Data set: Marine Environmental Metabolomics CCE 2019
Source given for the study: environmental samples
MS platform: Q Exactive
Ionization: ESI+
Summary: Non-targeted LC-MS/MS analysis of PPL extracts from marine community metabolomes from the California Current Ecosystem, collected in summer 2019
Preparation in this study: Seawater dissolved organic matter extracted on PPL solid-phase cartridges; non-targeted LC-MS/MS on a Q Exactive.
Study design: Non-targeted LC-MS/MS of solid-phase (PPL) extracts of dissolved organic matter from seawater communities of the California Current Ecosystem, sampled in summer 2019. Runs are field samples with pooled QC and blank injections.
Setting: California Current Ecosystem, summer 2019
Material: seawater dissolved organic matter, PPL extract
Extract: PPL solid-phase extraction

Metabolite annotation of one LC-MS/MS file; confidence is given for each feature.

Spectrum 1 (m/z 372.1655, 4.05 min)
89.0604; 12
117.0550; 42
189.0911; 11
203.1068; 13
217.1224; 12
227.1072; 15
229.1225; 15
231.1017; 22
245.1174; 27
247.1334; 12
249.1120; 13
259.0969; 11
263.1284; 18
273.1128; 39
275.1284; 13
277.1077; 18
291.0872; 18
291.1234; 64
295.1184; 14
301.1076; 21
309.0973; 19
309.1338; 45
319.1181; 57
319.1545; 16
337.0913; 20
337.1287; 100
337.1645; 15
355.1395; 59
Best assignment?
C17H26NO8+; most likely C17H22O8 as [M+NH4]+. No structure assigned. Estimated probability 0.97.
Peak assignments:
  355.1395 C17H23O8+ (loss of NH3)
  337.1287 C17H21O7+ (loss of H2O + NH3)
  319.1181 C17H19O6+ (loss of 2 H2O + NH3)
  309.1338 C16H21O6+ (loss of CH5NO2)
  309.0973 C15H17O7+ (loss of C2H9NO)
  301.1076 C17H17O5+ (loss of H9NO3)
  295.1184 C15H19O6+ (loss of C2H7NO2)
  291.1234 C16H19O5+ (loss of CH7NO3)
  291.0872 C15H15O6+ (loss of C2H11NO2)
  277.1077 C15H17O5+ (loss of C2H9NO3)
  275.1284 C16H19O4+ (loss of CH7NO4)
  273.1128 C16H17O4+ (loss of CH9NO4)
  263.1284 C15H19O4+ (loss of C2H7NO4)
  259.0969 C15H15O4+ (loss of C2H11NO4)
  247.1334 C15H19O3+ (loss of C2H7NO5)
  245.1174 C15H17O3+ (loss of C2H9NO5)
  231.1017 C14H15O3+ (loss of C3H11NO5)
  229.1225 C15H17O2+ (loss of C2H9NO6)
  227.1072 C15H15O2+ (loss of C2H11NO6)
  217.1224 C14H17O2+ (loss of C3H9NO6)
  203.1068 C13H15O2+ (loss of C4H11NO6)
  189.0911 C12H13O2+ (loss of C5H13NO6)
  117.0550 C5H9O3+
  89.0604 C4H9O2+

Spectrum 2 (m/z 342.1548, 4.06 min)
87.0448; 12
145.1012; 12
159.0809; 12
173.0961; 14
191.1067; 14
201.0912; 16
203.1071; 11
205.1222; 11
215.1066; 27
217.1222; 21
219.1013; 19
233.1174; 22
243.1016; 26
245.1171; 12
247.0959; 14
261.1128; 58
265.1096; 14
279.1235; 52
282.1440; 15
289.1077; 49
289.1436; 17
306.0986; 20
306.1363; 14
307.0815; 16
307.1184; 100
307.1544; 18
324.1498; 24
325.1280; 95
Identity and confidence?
C16H24NO7+; most likely C16H20O7 as [M+NH4]+. No structure assigned. Estimated probability 0.97.
Peak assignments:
  307.1184 C16H19O6+ (loss of H2O + NH3)
  289.1077 C16H17O5+ (loss of 2 H2O + NH3)
  279.1235 C15H19O5+ (loss of CH5NO2)
  261.1128 C15H17O4+ (loss of CH7NO3)
  243.1016 C15H15O3+ (loss of CH9NO4)
  233.1174 C14H17O3+ (loss of C2H7NO4)
  217.1222 C14H17O2+ (loss of C2H7NO5)
  215.1066 C14H15O2+ (loss of C2H9NO5)
  205.1222 C13H17O2+ (loss of C3H7NO5)
  203.1071 C13H15O2+ (loss of C3H9NO5)
  201.0912 C13H13O2+ (loss of C3H11NO5)
  191.1067 C12H15O2+ (loss of C4H9NO5)
  173.0961 C12H13O+ (loss of C4H11NO6)
  159.0809 C11H11O+ (loss of C5H13NO6)
  145.1012 C11H13+ (loss of C5H11NO7)
  87.0448 C4H7O2+

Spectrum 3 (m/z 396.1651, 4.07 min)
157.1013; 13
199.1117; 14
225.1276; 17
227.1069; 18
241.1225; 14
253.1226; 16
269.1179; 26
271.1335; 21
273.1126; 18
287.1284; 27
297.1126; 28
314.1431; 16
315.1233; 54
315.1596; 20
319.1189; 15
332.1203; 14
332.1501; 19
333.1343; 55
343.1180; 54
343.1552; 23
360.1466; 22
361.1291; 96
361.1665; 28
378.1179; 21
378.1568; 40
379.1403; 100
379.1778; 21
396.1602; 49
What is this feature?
The ion is C19H26NO8+. Estimated probability 1.00.
Peak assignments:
  379.1403 C19H23O8+ (loss of NH3)
  378.1568 C19H24NO7+ (loss of H2O)
  361.1291 C19H21O7+ (loss of H2O + NH3)
  360.1466 C19H22NO6+ (loss of 2 H2O)
  343.1180 C19H19O6+ (loss of 2 H2O + NH3)
  333.1343 C18H21O6+ (loss of CH5NO2)
  332.1501 C18H22NO5+ (loss of CH2O2 + H2O)
  319.1189 C17H19O6+ (loss of C2H7NO2)
  315.1233 C18H19O5+ (loss of CH7NO3)
  297.1126 C18H17O4+ (loss of CH9NO4)
  287.1284 C17H19O4+ (loss of C2H7NO4)
  273.1126 C16H17O4+ (loss of C3H9NO4)
  271.1335 C17H19O3+ (loss of C2H7NO5)
  269.1179 C17H17O3+ (loss of C2H9NO5)
  253.1226 C17H17O2+ (loss of C2H9NO6)
  241.1225 C16H17O2+ (loss of C3H9NO6)
  227.1069 C15H15O2+ (loss of C4H11NO6)
  225.1276 C16H17O+ (loss of C3H9NO7)
  199.1117 C14H15O+ (loss of C5H11NO7)
  157.1013 C12H13+

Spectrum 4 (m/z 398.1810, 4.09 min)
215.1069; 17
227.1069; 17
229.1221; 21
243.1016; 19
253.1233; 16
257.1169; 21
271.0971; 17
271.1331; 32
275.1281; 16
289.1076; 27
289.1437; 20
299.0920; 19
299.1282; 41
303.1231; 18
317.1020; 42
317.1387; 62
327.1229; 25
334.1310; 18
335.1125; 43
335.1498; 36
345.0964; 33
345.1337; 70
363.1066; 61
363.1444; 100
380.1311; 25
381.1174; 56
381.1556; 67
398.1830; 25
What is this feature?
C19H28NO8+; most likely C19H24O8 as [M+NH4]+. No structure assigned. Estimated probability 0.99.
Peak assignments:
  398.1830 C19H28NO8+ precursor
  381.1556 C19H25O8+ (loss of NH3)
  363.1444 C19H23O7+ (loss of H2O + NH3)
  345.1337 C19H21O6+ (loss of 2 H2O + NH3)
  335.1498 C18H23O6+ (loss of CH5NO2)
  317.1387 C18H21O5+ (loss of CH7NO3)
  303.1231 C17H19O5+ (loss of C2H9NO3)
  299.1282 C18H19O4+ (loss of CH9NO4)
  299.0920 C17H15O5+ (loss of C2H13NO3)
  289.1437 C17H21O4+ (loss of C2H7NO4)
  289.1076 C16H17O5+ (loss of C3H11NO3)
  275.1281 C16H19O4+ (loss of C3H9NO4)
  271.1331 C17H19O3+ (loss of C2H9NO5)
  271.0971 C16H15O4+ (loss of C3H13NO4)
  253.1233 C17H17O2+ (loss of C2H11NO6)
  215.1069 C14H15O2+ (loss of C5H13NO6)

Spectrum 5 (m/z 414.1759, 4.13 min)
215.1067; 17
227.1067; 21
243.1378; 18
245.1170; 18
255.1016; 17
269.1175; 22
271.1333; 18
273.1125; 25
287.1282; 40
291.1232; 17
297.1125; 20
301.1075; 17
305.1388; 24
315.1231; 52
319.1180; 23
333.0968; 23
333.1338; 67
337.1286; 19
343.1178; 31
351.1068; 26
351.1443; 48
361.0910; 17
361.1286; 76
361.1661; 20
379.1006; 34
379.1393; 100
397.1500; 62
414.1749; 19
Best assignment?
C19H28NO9+; most likely C19H24O9 as [M+NH4]+. No structure assigned. Estimated probability 0.98.
Peak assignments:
  414.1749 C19H28NO9+ precursor
  397.1500 C19H25O9+ (loss of NH3)
  379.1393 C19H23O8+ (loss of H2O + NH3)
  361.1286 C19H21O7+ (loss of 2 H2O + NH3)
  351.1443 C18H23O7+ (loss of CH5NO2)
  337.1286 C17H21O7+ (loss of C2H7NO2)
  333.1338 C18H21O6+ (loss of CH7NO3)
  319.1180 C17H19O6+ (loss of C2H9NO3)
  315.1231 C18H19O5+ (loss of CH9NO4)
  305.1388 C17H21O5+ (loss of C2H7NO4)
  301.1075 C17H17O5+ (loss of C2H11NO4)
  297.1125 C18H17O4+ (loss of CH11NO5)
  291.1232 C16H19O5+ (loss of C3H9NO4)
  287.1282 C17H19O4+ (loss of C2H9NO5)
  273.1125 C16H17O4+ (loss of C3H11NO5)
  271.1333 C17H19O3+ (loss of C2H9NO6)
  269.1175 C17H17O3+ (loss of C2H11NO6)
  255.1016 C16H15O3+ (loss of C3H13NO6)
  227.1067 C15H15O2+ (loss of C4H13NO7)
  215.1067 C14H15O2+ (loss of C5H13NO7)

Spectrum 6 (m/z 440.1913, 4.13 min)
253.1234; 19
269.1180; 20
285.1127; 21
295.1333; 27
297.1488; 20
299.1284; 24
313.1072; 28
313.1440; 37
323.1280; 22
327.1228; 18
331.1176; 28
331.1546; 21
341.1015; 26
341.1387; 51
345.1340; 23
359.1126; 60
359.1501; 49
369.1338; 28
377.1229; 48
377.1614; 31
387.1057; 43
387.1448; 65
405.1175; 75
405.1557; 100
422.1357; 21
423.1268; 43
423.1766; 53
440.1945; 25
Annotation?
C21H30NO9+; most likely C21H26O9 as [M+NH4]+. No structure assigned. Estimated probability 0.94.
Peak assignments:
  440.1945 C21H30NO9+ precursor
  405.1557 C21H25O8+ (loss of H2O + NH3)
  387.1448 C21H23O7+ (loss of 2 H2O + NH3)
  377.1614 C20H25O7+ (loss of CH5NO2)
  369.1338 C21H21O6+ (loss of H9NO3)
  359.1501 C20H23O6+ (loss of CH7NO3)
  345.1340 C19H21O6+ (loss of C2H9NO3)
  341.1387 C20H21O5+ (loss of CH9NO4)
  331.1546 C19H23O5+ (loss of C2H7NO4)
  323.1280 C20H19O4+ (loss of CH11NO5)
  313.1440 C19H21O4+ (loss of C2H9NO5)
  313.1072 C18H17O5+ (loss of C3H13NO4)
  299.1284 C18H19O4+ (loss of C3H11NO5)
  297.1488 C19H21O3+ (loss of C2H9NO6)
  295.1333 C19H19O3+ (loss of C2H11NO6)

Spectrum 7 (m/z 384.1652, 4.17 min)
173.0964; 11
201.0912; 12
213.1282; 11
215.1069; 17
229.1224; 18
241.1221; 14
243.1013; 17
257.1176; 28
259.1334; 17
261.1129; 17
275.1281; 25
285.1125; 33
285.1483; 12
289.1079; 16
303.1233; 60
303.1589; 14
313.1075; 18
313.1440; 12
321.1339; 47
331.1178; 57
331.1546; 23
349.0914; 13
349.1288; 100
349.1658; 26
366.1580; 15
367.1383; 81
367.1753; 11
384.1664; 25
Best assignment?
C18H26NO8+; most likely C18H22O8 as [M+NH4]+. No structure assigned. Estimated probability 0.97.
Peak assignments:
  384.1664 C18H26NO8+ precursor
  349.1288 C18H21O7+ (loss of H2O + NH3)
  321.1339 C17H21O6+ (loss of CH5NO2)
  313.1075 C18H17O5+ (loss of H9NO3)
  303.1233 C17H19O5+ (loss of CH7NO3)
  289.1079 C16H17O5+ (loss of C2H9NO3)
  285.1125 C17H17O4+ (loss of CH9NO4)
  275.1281 C16H19O4+ (loss of C2H7NO4)
  261.1129 C15H17O4+ (loss of C3H9NO4)
  259.1334 C16H19O3+ (loss of C2H7NO5)
  257.1176 C16H17O3+ (loss of C2H9NO5)
  229.1224 C15H17O2+ (loss of C3H9NO6)
  215.1069 C14H15O2+ (loss of C4H11NO6)
  213.1282 C15H17O+ (loss of C3H9NO7)
  201.0912 C13H13O2+ (loss of C5H13NO6)
  173.0964 C12H13O+

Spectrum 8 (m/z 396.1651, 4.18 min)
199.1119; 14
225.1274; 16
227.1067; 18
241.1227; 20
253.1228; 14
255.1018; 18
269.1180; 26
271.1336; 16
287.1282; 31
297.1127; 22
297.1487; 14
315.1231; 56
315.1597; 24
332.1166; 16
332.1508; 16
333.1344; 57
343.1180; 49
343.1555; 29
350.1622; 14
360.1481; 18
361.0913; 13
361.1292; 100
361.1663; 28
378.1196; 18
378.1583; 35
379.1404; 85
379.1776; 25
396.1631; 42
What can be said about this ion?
The ion is C19H26NO8+. Estimated probability 0.99.
Peak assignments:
  396.1631 C19H26NO8+ precursor
  379.1404 C19H23O8+ (loss of NH3)
  361.1292 C19H21O7+ (loss of H2O + NH3)
  343.1180 C19H19O6+ (loss of 2 H2O + NH3)
  333.1344 C18H21O6+ (loss of CH5NO2)
  332.1508 C18H22NO5+ (loss of CH2O2 + H2O)
  315.1231 C18H19O5+ (loss of CH7NO3)
  297.1127 C18H17O4+ (loss of CH9NO4)
  287.1282 C17H19O4+ (loss of C2H7NO4)
  271.1336 C17H19O3+ (loss of C2H7NO5)
  269.1180 C17H17O3+ (loss of C2H9NO5)
  255.1018 C16H15O3+ (loss of C3H11NO5)
  253.1228 C17H17O2+ (loss of C2H9NO6)
  241.1227 C16H17O2+ (loss of C3H9NO6)
  227.1067 C15H15O2+ (loss of C4H11NO6)
  225.1274 C16H17O+ (loss of C3H9NO7)
  199.1119 C14H15O+ (loss of C5H11NO7)

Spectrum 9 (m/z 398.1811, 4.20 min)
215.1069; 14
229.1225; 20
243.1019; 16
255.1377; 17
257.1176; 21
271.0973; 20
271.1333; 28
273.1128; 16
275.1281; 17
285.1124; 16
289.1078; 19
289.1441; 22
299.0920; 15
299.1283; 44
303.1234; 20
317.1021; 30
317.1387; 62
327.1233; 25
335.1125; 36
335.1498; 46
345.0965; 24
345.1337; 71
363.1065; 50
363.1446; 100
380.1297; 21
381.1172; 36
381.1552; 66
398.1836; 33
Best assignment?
C19H28NO8+; most likely C19H24O8 as [M+NH4]+. No structure assigned. Estimated probability 0.99.
Peak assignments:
  398.1836 C19H28NO8+ precursor
  381.1552 C19H25O8+ (loss of NH3)
  363.1446 C19H23O7+ (loss of H2O + NH3)
  345.1337 C19H21O6+ (loss of 2 H2O + NH3)
  335.1498 C18H23O6+ (loss of CH5NO2)
  327.1233 C19H19O5+ (loss of H9NO3)
  317.1387 C18H21O5+ (loss of CH7NO3)
  303.1234 C17H19O5+ (loss of C2H9NO3)
  299.1283 C18H19O4+ (loss of CH9NO4)
  299.0920 C17H15O5+ (loss of C2H13NO3)
  289.1441 C17H21O4+ (loss of C2H7NO4)
  289.1078 C16H17O5+ (loss of C3H11NO3)
  285.1124 C17H17O4+ (loss of C2H11NO4)
  275.1281 C16H19O4+ (loss of C3H9NO4)
  273.1128 C16H17O4+ (loss of C3H11NO4)
  271.1333 C17H19O3+ (loss of C2H9NO5)
  271.0973 C16H15O4+ (loss of C3H13NO4)
  257.1176 C16H17O3+ (loss of C3H11NO5)
  229.1225 C15H17O2+ (loss of C4H11NO6)
  215.1069 C14H15O2+ (loss of C5H13NO6)

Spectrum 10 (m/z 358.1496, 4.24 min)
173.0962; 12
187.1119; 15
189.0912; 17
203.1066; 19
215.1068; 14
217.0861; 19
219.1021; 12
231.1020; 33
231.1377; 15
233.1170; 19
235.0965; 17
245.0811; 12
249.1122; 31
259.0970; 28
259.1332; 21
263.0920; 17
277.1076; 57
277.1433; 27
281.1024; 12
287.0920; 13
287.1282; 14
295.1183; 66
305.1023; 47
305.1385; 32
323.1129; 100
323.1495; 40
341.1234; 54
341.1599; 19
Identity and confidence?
C16H24NO8+; most likely C16H20O8 as [M+NH4]+. No structure assigned. Estimated probability 0.97.
Peak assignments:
  341.1234 C16H21O8+ (loss of NH3)
  323.1129 C16H19O7+ (loss of H2O + NH3)
  305.1023 C16H17O6+ (loss of 2 H2O + NH3)
  295.1183 C15H19O6+ (loss of CH5NO2)
  287.0920 C16H15O5+ (loss of H9NO3)
  281.1024 C14H17O6+ (loss of C2H7NO2)
  277.1076 C15H17O5+ (loss of CH7NO3)
  263.0920 C14H15O5+ (loss of C2H9NO3)
  259.0970 C15H15O4+ (loss of CH9NO4)
  249.1122 C14H17O4+ (loss of C2H7NO4)
  245.0811 C14H13O4+ (loss of C2H11NO4)
  235.0965 C13H15O4+ (loss of C3H9NO4)
  231.1020 C14H15O3+ (loss of C2H9NO5)
  219.1021 C13H15O3+ (loss of C3H9NO5)
  217.0861 C13H13O3+ (loss of C3H11NO5)
  215.1068 C14H15O2+ (loss of C2H9NO6)
  203.1066 C13H15O2+ (loss of C3H9NO6)
  189.0912 C12H13O2+ (loss of C4H11NO6)
  187.1119 C13H15O+ (loss of C3H9NO7)
  173.0962 C12H13O+ (loss of C4H11NO7)

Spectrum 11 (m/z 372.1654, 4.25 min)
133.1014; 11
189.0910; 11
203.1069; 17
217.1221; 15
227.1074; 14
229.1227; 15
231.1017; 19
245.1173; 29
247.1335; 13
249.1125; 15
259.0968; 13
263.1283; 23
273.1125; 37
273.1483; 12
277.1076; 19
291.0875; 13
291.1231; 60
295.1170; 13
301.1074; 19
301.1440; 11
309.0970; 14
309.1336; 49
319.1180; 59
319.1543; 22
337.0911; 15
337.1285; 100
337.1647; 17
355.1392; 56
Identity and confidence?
C17H26NO8+; most likely C17H22O8 as [M+NH4]+. No structure assigned. Estimated probability 0.97.
Peak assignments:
  355.1392 C17H23O8+ (loss of NH3)
  337.1285 C17H21O7+ (loss of H2O + NH3)
  319.1180 C17H19O6+ (loss of 2 H2O + NH3)
  309.1336 C16H21O6+ (loss of CH5NO2)
  301.1074 C17H17O5+ (loss of H9NO3)
  291.1231 C16H19O5+ (loss of CH7NO3)
  291.0875 C15H15O6+ (loss of C2H11NO2)
  277.1076 C15H17O5+ (loss of C2H9NO3)
  273.1125 C16H17O4+ (loss of CH9NO4)
  263.1283 C15H19O4+ (loss of C2H7NO4)
  259.0968 C15H15O4+ (loss of C2H11NO4)
  249.1125 C14H17O4+ (loss of C3H9NO4)
  247.1335 C15H19O3+ (loss of C2H7NO5)
  245.1173 C15H17O3+ (loss of C2H9NO5)
  231.1017 C14H15O3+ (loss of C3H11NO5)
  229.1227 C15H17O2+ (loss of C2H9NO6)
  227.1074 C15H15O2+ (loss of C2H11NO6)
  203.1069 C13H15O2+ (loss of C4H11NO6)
  189.0910 C12H13O2+ (loss of C5H13NO6)
  133.1014 C10H13+

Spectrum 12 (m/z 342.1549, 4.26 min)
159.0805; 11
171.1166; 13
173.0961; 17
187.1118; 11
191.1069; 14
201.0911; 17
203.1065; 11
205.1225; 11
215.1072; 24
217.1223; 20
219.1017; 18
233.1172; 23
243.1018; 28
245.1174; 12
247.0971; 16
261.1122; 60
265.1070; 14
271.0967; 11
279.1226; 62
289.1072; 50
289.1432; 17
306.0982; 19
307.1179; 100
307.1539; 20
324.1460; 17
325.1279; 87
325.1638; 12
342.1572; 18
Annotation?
C16H24NO7+; most likely C16H20O7 as [M+NH4]+. No structure assigned. Estimated probability 0.99.
Peak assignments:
  342.1572 C16H24NO7+ precursor
  324.1460 C16H22NO6+ (loss of H2O)
  307.1179 C16H19O6+ (loss of H2O + NH3)
  289.1072 C16H17O5+ (loss of 2 H2O + NH3)
  271.0967 C16H15O4+ (loss of H9NO3)
  261.1122 C15H17O4+ (loss of CH7NO3)
  247.0971 C14H15O4+ (loss of C2H9NO3)
  245.1174 C15H17O3+ (loss of CH7NO4)
  243.1018 C15H15O3+ (loss of CH9NO4)
  233.1172 C14H17O3+ (loss of C2H7NO4)
  219.1017 C13H15O3+ (loss of C3H9NO4)
  217.1223 C14H17O2+ (loss of C2H7NO5)
  215.1072 C14H15O2+ (loss of C2H9NO5)
  205.1225 C13H17O2+ (loss of C3H7NO5)
  203.1065 C13H15O2+ (loss of C3H9NO5)
  201.0911 C13H13O2+ (loss of C3H11NO5)
  191.1069 C12H15O2+ (loss of C4H9NO5)
  187.1118 C13H15O+ (loss of C3H9NO6)
  173.0961 C12H13O+ (loss of C4H11NO6)
  171.1166 C13H15+ (loss of C3H9NO7)
  159.0805 C11H11O+ (loss of C5H13NO6)

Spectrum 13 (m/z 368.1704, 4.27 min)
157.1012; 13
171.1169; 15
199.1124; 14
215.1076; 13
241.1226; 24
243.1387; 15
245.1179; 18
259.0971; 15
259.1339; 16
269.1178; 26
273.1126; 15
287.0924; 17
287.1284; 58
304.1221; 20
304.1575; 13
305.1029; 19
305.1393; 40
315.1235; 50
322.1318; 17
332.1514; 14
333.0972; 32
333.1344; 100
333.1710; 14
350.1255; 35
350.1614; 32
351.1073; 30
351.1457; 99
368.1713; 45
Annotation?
The ion is C18H26NO7+. Estimated probability 1.00.
Peak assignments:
  368.1713 C18H26NO7+ precursor
  351.1457 C18H23O7+ (loss of NH3)
  350.1614 C18H24NO6+ (loss of H2O)
  333.1344 C18H21O6+ (loss of H2O + NH3)
  332.1514 C18H22NO5+ (loss of 2 H2O)
  315.1235 C18H19O5+ (loss of 2 H2O + NH3)
  305.1393 C17H21O5+ (loss of CH5NO2)
  305.1029 C16H17O6+ (loss of C2H9NO)
  287.1284 C17H19O4+ (loss of CH7NO3)
  287.0924 C16H15O5+ (loss of C2H11NO2)
  273.1126 C16H17O4+ (loss of C2H9NO3)
  269.1178 C17H17O3+ (loss of CH9NO4)
  259.1339 C16H19O3+ (loss of C2H7NO4)
  259.0971 C15H15O4+ (loss of C3H11NO3)
  245.1179 C15H17O3+ (loss of C3H9NO4)
  243.1387 C16H19O2+ (loss of C2H7NO5)
  241.1226 C16H17O2+ (loss of C2H9NO5)
  215.1076 C14H15O2+ (loss of C4H11NO5)
  199.1124 C14H15O+ (loss of C4H11NO6)
  171.1169 C13H15+ (loss of C5H11NO7)
  157.1012 C12H13+

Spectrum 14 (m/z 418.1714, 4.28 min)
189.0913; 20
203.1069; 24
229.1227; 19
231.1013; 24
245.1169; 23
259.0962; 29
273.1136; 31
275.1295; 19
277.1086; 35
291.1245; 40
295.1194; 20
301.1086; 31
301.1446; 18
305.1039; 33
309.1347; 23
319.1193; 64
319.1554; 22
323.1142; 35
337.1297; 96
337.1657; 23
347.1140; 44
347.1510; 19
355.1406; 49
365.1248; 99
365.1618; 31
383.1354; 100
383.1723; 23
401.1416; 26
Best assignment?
C18H28NO10+; most likely C18H24O10 as [M+NH4]+. No structure assigned. Estimated probability 0.93.
Peak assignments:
  383.1354 C18H23O9+ (loss of H2O + NH3)
  365.1248 C18H21O8+ (loss of 2 H2O + NH3)
  355.1406 C17H23O8+ (loss of CH5NO2)
  347.1140 C18H19O7+ (loss of H9NO3)
  337.1297 C17H21O7+ (loss of CH7NO3)
  323.1142 C16H19O7+ (loss of C2H9NO3)
  319.1193 C17H19O6+ (loss of CH9NO4)
  309.1347 C16H21O6+ (loss of C2H7NO4)
  305.1039 C16H17O6+ (loss of C2H11NO4)
  301.1086 C17H17O5+ (loss of CH11NO5)
  295.1194 C15H19O6+ (loss of C3H9NO4)
  291.1245 C16H19O5+ (loss of C2H9NO5)
  277.1086 C15H17O5+ (loss of C3H11NO5)
  275.1295 C16H19O4+ (loss of C2H9NO6)
  273.1136 C16H17O4+ (loss of C2H11NO6)
  229.1227 C15H17O2+ (loss of C3H11NO8)
  203.1069 C13H15O2+
  189.0913 C12H13O2+

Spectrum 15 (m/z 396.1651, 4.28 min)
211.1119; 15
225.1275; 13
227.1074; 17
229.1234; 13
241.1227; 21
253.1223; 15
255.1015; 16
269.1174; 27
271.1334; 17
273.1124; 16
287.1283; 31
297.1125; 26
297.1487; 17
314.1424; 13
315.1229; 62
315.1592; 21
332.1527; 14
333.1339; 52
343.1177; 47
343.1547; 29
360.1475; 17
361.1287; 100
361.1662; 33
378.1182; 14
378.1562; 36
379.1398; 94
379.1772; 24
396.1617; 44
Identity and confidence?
The ion is C19H26NO8+. Estimated probability 0.99.
Peak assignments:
  379.1398 C19H23O8+ (loss of NH3)
  378.1562 C19H24NO7+ (loss of H2O)
  361.1287 C19H21O7+ (loss of H2O + NH3)
  333.1339 C18H21O6+ (loss of CH5NO2)
  315.1229 C18H19O5+ (loss of CH7NO3)
  297.1125 C18H17O4+ (loss of CH9NO4)
  287.1283 C17H19O4+ (loss of C2H7NO4)
  273.1124 C16H17O4+ (loss of C3H9NO4)
  271.1334 C17H19O3+ (loss of C2H7NO5)
  269.1174 C17H17O3+ (loss of C2H9NO5)
  253.1223 C17H17O2+ (loss of C2H9NO6)
  241.1227 C16H17O2+ (loss of C3H9NO6)
  229.1234 C15H17O2+ (loss of C4H9NO6)
  227.1074 C15H15O2+ (loss of C4H11NO6)
  225.1275 C16H17O+ (loss of C3H9NO7)
  211.1119 C15H15O+ (loss of C4H11NO7)

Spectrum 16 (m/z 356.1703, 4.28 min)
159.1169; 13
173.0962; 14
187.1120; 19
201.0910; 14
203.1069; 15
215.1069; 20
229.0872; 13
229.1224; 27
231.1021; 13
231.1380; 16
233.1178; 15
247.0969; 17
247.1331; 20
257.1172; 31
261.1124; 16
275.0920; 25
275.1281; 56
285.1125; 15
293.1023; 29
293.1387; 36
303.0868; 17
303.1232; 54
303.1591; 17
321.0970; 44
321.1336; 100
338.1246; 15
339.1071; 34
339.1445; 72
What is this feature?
The ion is C17H26NO7+. Estimated probability 1.00.
Peak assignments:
  339.1445 C17H23O7+ (loss of NH3)
  321.1336 C17H21O6+ (loss of H2O + NH3)
  303.1232 C17H19O5+ (loss of 2 H2O + NH3)
  293.1387 C16H21O5+ (loss of CH5NO2)
  293.1023 C15H17O6+ (loss of C2H9NO)
  285.1125 C17H17O4+ (loss of H9NO3)
  275.1281 C16H19O4+ (loss of CH7NO3)
  275.0920 C15H15O5+ (loss of C2H11NO2)
  261.1124 C15H17O4+ (loss of C2H9NO3)
  257.1172 C16H17O3+ (loss of CH9NO4)
  247.1331 C15H19O3+ (loss of C2H7NO4)
  247.0969 C14H15O4+ (loss of C3H11NO3)
  233.1178 C14H17O3+ (loss of C3H9NO4)
  231.1380 C15H19O2+ (loss of C2H7NO5)
  231.1021 C14H15O3+ (loss of C3H11NO4)
  229.1224 C15H17O2+ (loss of C2H9NO5)
  229.0872 C14H13O3+ (loss of C3H13NO4)
  215.1069 C14H15O2+ (loss of C3H11NO5)
  203.1069 C13H15O2+ (loss of C4H11NO5)
  187.1120 C13H15O+ (loss of C4H11NO6)
  173.0962 C12H13O+ (loss of C5H13NO6)
  159.1169 C12H15+ (loss of C5H11NO7)

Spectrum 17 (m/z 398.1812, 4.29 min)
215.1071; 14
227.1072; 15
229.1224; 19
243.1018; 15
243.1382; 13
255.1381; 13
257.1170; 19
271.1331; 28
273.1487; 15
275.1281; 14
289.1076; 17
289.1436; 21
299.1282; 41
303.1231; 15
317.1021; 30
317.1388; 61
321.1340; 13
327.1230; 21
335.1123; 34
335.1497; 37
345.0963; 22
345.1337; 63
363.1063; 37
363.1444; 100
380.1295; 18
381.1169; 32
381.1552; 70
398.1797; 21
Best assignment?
C19H28NO8+; most likely C19H24O8 as [M+NH4]+. No structure assigned. Estimated probability 0.98.
Peak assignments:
  398.1797 C19H28NO8+ precursor
  381.1552 C19H25O8+ (loss of NH3)
  363.1444 C19H23O7+ (loss of H2O + NH3)
  345.1337 C19H21O6+ (loss of 2 H2O + NH3)
  335.1497 C18H23O6+ (loss of CH5NO2)
  327.1230 C19H19O5+ (loss of H9NO3)
  321.1340 C17H21O6+ (loss of C2H7NO2)
  317.1388 C18H21O5+ (loss of CH7NO3)
  303.1231 C17H19O5+ (loss of C2H9NO3)
  299.1282 C18H19O4+ (loss of CH9NO4)
  289.1436 C17H21O4+ (loss of C2H7NO4)
  289.1076 C16H17O5+ (loss of C3H11NO3)
  275.1281 C16H19O4+ (loss of C3H9NO4)
  273.1487 C17H21O3+ (loss of C2H7NO5)
  271.1331 C17H19O3+ (loss of C2H9NO5)
  255.1381 C17H19O2+ (loss of C2H9NO6)
  243.1382 C16H19O2+ (loss of C3H9NO6)
  229.1224 C15H17O2+ (loss of C4H11NO6)
  215.1071 C14H15O2+ (loss of C5H13NO6)

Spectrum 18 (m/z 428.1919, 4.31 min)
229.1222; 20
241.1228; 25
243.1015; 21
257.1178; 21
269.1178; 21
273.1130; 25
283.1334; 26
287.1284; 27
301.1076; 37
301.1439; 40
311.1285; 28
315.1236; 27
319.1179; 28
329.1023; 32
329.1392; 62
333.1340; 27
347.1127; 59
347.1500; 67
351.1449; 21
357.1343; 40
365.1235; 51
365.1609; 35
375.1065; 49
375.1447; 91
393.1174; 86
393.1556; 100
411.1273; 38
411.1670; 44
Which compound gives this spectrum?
C20H30NO9+; most likely C20H26O9 as [M+NH4]+. No structure assigned. Estimated probability 0.98.
Peak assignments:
  411.1670 C20H27O9+ (loss of NH3)
  393.1556 C20H25O8+ (loss of H2O + NH3)
  375.1447 C20H23O7+ (loss of 2 H2O + NH3)
  365.1609 C19H25O7+ (loss of CH5NO2)
  365.1235 C18H21O8+ (loss of C2H9NO)
  357.1343 C20H21O6+ (loss of H9NO3)
  351.1449 C18H23O7+ (loss of C2H7NO2)
  347.1500 C19H23O6+ (loss of CH7NO3)
  333.1340 C18H21O6+ (loss of C2H9NO3)
  329.1392 C19H21O5+ (loss of CH9NO4)
  329.1023 C18H17O6+ (loss of C2H13NO3)
  319.1179 C17H19O6+ (loss of C3H11NO3)
  315.1236 C18H19O5+ (loss of C2H11NO4)
  311.1285 C19H19O4+ (loss of CH11NO5)
  301.1439 C18H21O4+ (loss of C2H9NO5)
  301.1076 C17H17O5+ (loss of C3H13NO4)
  287.1284 C17H19O4+ (loss of C3H11NO5)
  283.1334 C18H19O3+ (loss of C2H11NO6)
  269.1178 C17H17O3+ (loss of C3H13NO6)
  229.1222 C15H17O2+ (loss of C5H13NO7)

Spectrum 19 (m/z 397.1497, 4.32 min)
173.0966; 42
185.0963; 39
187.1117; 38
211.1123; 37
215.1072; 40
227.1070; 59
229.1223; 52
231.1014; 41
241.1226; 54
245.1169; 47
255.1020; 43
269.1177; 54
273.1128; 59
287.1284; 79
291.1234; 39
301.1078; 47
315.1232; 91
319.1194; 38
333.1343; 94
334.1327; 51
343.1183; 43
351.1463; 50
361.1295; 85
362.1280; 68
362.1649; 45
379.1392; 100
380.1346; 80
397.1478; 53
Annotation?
No annotation.

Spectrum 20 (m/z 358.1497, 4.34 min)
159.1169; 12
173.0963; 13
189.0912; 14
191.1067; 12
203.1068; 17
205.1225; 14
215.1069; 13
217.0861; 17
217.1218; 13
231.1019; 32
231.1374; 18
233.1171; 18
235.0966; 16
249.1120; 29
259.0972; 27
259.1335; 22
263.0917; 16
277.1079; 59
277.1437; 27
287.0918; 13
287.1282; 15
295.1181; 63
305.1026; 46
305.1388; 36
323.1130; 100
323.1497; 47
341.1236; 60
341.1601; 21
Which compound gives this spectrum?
C16H24NO8+; most likely C16H20O8 as [M+NH4]+. No structure assigned. Estimated probability 0.96.
Peak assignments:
  341.1236 C16H21O8+ (loss of NH3)
  323.1130 C16H19O7+ (loss of H2O + NH3)
  305.1026 C16H17O6+ (loss of 2 H2O + NH3)
  295.1181 C15H19O6+ (loss of CH5NO2)
  287.0918 C16H15O5+ (loss of H9NO3)
  277.1079 C15H17O5+ (loss of CH7NO3)
  263.0917 C14H15O5+ (loss of C2H9NO3)
  259.0972 C15H15O4+ (loss of CH9NO4)
  235.0966 C13H15O4+ (loss of C3H9NO4)
  233.1171 C14H17O3+ (loss of C2H7NO5)
  231.1019 C14H15O3+ (loss of C2H9NO5)
  217.0861 C13H13O3+ (loss of C3H11NO5)
  215.1069 C14H15O2+ (loss of C2H9NO6)
  205.1225 C13H17O2+ (loss of C3H7NO6)
  203.1068 C13H15O2+ (loss of C3H9NO6)
  191.1067 C12H15O2+ (loss of C4H9NO6)
  189.0912 C12H13O2+ (loss of C4H11NO6)
  173.0963 C12H13O+ (loss of C4H11NO7)
  159.1169 C12H15+ (loss of C4H9NO8)
